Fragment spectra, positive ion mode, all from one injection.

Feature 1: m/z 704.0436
Masse 701.260 Int. 6
Masse 685.989 Int. 12
Masse 659.938 Int. 4
Masse 646.015 Int. 12 C17H18ClF3N2O19+•
Masse 645.023 Int. 14 C18H19ClF3NO19+•
Masse 644.015 Int. 100 C18H18ClF3NO19+ loss of CH4N2O
Masse 640.995 Int. 7 C17H16ClF2N2O20+ loss of C2H6FN
Masse 623.045 Int. 6
Masse 622.030 Int. 12
Masse 619.971 Int. 4 C17H10ClF3N3O17+ loss of C2H12O3
Masse 603.037 Int. 5
Masse 602.023 Int. 16
Masse 541.904 Int. 5
Masse 513.889 Int. 7
Masse 482.764 Int. 5
Masse 479.070 Int. 5
Masse 409.126 Int. 5
Masse 373.017 Int. 5
Masse 371.030 Int. 5
Masse 370.992 Int. 5
Masse 368.829 Int. 4
Masse 311.130 Int. 7
Masse 246.971 Int. 5
Masse 227.140 Int. 5
Masse 199.992 Int. 5
Masse 124.090 Int. 4
Masse 110.111 Int. 7
What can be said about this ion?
Formula only (level 4): C19H21ClF3N3O20, [M+H]+. Eluted at 4.3 min.

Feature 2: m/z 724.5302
Masse 665.474 Int. 11
Masse 664.470 Int. 20 C38H67NO6P+ loss of C3H8O
Masse 663.961 Int. 7
Masse 653.358 Int. 6
Masse 587.536 Int. 24
Masse 586.532 Int. 8
Masse 585.531 Int. 15 C39H69O3+
Masse 562.502 Int. 8
Masse 543.493 Int. 7
Masse 542.482 Int. 7
Masse 540.479 Int. 35 C36H62NO2+
Masse 388.278 Int. 10
Masse 339.291 Int. 13 C21H39O3+
Masse 338.277 Int. 25
Masse 337.273 Int. 86 C21H37O3+
Masse 335.258 Int. 12 C21H35O3+
Masse 335.211 Int. 6
Masse 327.128 Int. 6
Masse 306.280 Int. 13 C20H36NO+
Masse 300.288 Int. 6
Masse 290.291 Int. 13
Masse 282.158 Int. 7
Masse 265.243 Int. 6
Masse 263.231 Int. 11
Masse 245.186 Int. 6
Masse 203.180 Int. 12 C15H23+
Masse 191.174 Int. 6
Masse 184.073 Int. 100 C5H15NO4P+
Masse 173.025 Int. 6
Masse 163.145 Int. 12
Masse 159.115 Int. 6
Masse 147.116 Int. 7
Masse 143.065 Int. 9
Masse 135.080 Int. 9 C9H11O+
Masse 109.105 Int. 7
Masse 95.086 Int. 8 C7H11+
What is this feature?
Level 4: C41H75NO7P+. Eluted at 7.8 min.

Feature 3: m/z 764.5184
Masse 764.517 Int. 17 precursor
Masse 762.489 Int. 3
Masse 723.502 Int. 11
Masse 722.498 Int. 7
Masse 721.478 Int. 17 C39H71NaO8P+ loss of C2H5N
Masse 626.515 Int. 4
Masse 625.513 Int. 23
Masse 624.495 Int. 13
Masse 623.499 Int. 39
Masse 603.536 Int. 15
Masse 602.510 Int. 10
Masse 601.522 Int. 28
Masse 578.513 Int. 4
Masse 577.513 Int. 6
Masse 484.283 Int. 3
Masse 459.226 Int. 3
Masse 441.238 Int. 4
Masse 439.219 Int. 6
Masse 339.272 Int. 3
Masse 265.244 Int. 3
Masse 263.237 Int. 9
Masse 186.079 Int. 7
Masse 185.080 Int. 9
Masse 184.074 Int. 100
Masse 182.017 Int. 5
Masse 165.002 Int. 7
Masse 164.009 Int. 98 C2H8NNaO4P+
Masse 147.125 Int. 3
Masse 146.985 Int. 3
Masse 145.999 Int. 11 C2H6NNaO3P+
Masse 138.983 Int. 4
Masse 135.119 Int. 6 C10H15+
Masse 120.967 Int. 32
Masse 109.103 Int. 4
Masse 99.079 Int. 3
Masse 95.090 Int. 4
Identity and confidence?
The ion is C41H76NNaO8P+. Eluted at 8.2 min.

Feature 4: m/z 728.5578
Masse 685.449 Int. 3
Masse 591.527 Int. 3
Masse 590.519 Int. 3
Masse 589.518 Int. 9 C38H69O4+
Masse 588.552 Int. 2
Masse 587.533 Int. 4
Masse 392.297 Int. 6
Masse 388.265 Int. 4
Masse 341.298 Int. 2
Masse 340.284 Int. 11 C20H38NO3+
Masse 339.286 Int. 34
Masse 338.280 Int. 14
Masse 337.271 Int. 43
Masse 307.297 Int. 2
Masse 294.280 Int. 2
Masse 265.247 Int. 7
Masse 263.235 Int. 4
Masse 245.237 Int. 4
Masse 185.073 Int. 5
Masse 184.074 Int. 100 C5H15NO4P+
Masse 184.039 Int. 3
Masse 163.149 Int. 3
Masse 155.009 Int. 2
Masse 149.135 Int. 3
Masse 135.121 Int. 4
Masse 133.100 Int. 2
Masse 126.004 Int. 2
Masse 124.083 Int. 2
Masse 123.117 Int. 3
Masse 109.103 Int. 5
Masse 97.102 Int. 5 C7H13+
Masse 95.087 Int. 9 C7H11+
Identity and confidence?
The ion is C41H79NO7P+. Class: Glycerophospholipids. Eluted at 9.1 min.

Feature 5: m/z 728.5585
Masse 590.537 Int. 2
Masse 589.518 Int. 5
Masse 588.540 Int. 9
Masse 587.536 Int. 19
Masse 393.298 Int. 2
Masse 392.289 Int. 12
Masse 388.249 Int. 3
Masse 340.287 Int. 2
Masse 339.286 Int. 16
Masse 338.277 Int. 16
Masse 337.274 Int. 67 C21H37O3+
Masse 335.265 Int. 3
Masse 307.295 Int. 10
Masse 306.276 Int. 8
Masse 294.313 Int. 5
Masse 289.286 Int. 2
Masse 263.238 Int. 3
Masse 247.241 Int. 2
Masse 245.228 Int. 2
Masse 185.073 Int. 3
Masse 184.074 Int. 100 C5H15NO4P+
Masse 175.151 Int. 6
Masse 149.140 Int. 2
Masse 147.118 Int. 3
Masse 146.981 Int. 3
Masse 135.117 Int. 3
Masse 125.000 Int. 3
Masse 124.017 Int. 2
Masse 123.118 Int. 4
Masse 121.102 Int. 4 C9H13+
Masse 111.118 Int. 5 C8H15+
Masse 109.105 Int. 5
Masse 107.089 Int. 4
Masse 98.988 Int. 2
Masse 97.103 Int. 3
Masse 95.089 Int. 3
Annotation?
The ion is C41H79NO7P+. Eluted at 12.2 min.

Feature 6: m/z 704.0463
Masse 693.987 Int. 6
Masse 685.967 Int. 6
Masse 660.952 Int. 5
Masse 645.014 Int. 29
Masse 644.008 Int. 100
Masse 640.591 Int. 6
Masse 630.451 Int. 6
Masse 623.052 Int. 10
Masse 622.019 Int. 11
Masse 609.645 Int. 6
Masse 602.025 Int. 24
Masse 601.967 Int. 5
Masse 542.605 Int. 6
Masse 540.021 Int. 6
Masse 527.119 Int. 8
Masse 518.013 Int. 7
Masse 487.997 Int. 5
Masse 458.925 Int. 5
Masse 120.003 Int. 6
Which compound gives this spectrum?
Best formula C34H16BrF2N7O4 as [M+H]+; not identified further. Eluted at 13.0 min.

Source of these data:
MS platform: maXis
Run type: blank
Dataset: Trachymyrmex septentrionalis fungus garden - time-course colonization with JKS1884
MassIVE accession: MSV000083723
